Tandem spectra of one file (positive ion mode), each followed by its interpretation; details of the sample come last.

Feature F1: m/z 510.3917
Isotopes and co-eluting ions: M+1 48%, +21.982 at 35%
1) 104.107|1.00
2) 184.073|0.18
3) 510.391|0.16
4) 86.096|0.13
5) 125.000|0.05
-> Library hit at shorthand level: LPC O-18:0 | C26H56NO6P | [M+H]+. Compound class: ether lysophosphatidylcholine. Elutes at 514 s.
Fragment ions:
86.096 = C5H12N+
104.107 = C5H14NO+
125.000 = C2H6O4P+
184.073 = C5H15NO4P+
510.391 = C26H57NO6P+ (precursor)

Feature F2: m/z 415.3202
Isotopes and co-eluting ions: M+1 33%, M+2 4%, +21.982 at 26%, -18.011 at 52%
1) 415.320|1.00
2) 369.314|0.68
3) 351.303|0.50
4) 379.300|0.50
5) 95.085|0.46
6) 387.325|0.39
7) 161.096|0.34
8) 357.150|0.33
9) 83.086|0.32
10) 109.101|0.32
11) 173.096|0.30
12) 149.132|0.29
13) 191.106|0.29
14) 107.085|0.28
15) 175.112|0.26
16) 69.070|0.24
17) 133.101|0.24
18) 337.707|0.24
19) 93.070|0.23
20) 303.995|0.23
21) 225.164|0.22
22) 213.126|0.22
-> The ion is C27H43O3+. Class: Steroids and steroid derivatives. Elutes at 515 s.
Fragment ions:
69.070 = C5H9+
83.086 = C6H11+
93.070 = C7H9+
95.085 = C7H11+
107.085 = C8H11+
109.101 = C8H13+
133.101 = C10H13+
149.132 = C11H17+
161.096 = C11H13O+
173.096 = C12H13O+
175.112 = C12H15O+
191.106 = C12H15O2+
213.126 = C15H17O+
225.164 = C17H21+ (loss of C10H22O3)
351.303 = C26H39+ (loss of CH2O2 + H2O)
369.314 = C26H41O+ (loss of CH2O2)
379.300 = C27H39O+ (loss of 2 H2O)
387.325 = C26H43O2+ (loss of CO)
415.320 = C27H43O3+ (precursor)

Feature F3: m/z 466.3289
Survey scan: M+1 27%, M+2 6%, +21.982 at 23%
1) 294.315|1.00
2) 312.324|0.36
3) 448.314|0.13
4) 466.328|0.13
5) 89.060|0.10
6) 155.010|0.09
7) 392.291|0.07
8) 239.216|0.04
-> C23H49NO6P+; most likely C23H48NO6P as [M+H]+. No structure assigned. Class: Glycerophospholipids. Elutes at 516 s.
Fragment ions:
155.010 = C3H8O5P+
294.315 = C20H40N+ (loss of C3H9O6P)
312.324 = C20H42NO+ (loss of C3H7O5P)
392.291 = C20H43NO4P+ (loss of C3H6O2)
466.328 = C23H49NO6P+ (precursor)

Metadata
Source: Homo sapiens
Mass spectrometer: Thermo Q Exactive Orbitrap
Time: 24 hours
Strain: A549
Material: lung cancer cells
Treatment: 13C3 serine tracer
Genotype: wild type
Method: reversed phase C18, positive mode
Dataset: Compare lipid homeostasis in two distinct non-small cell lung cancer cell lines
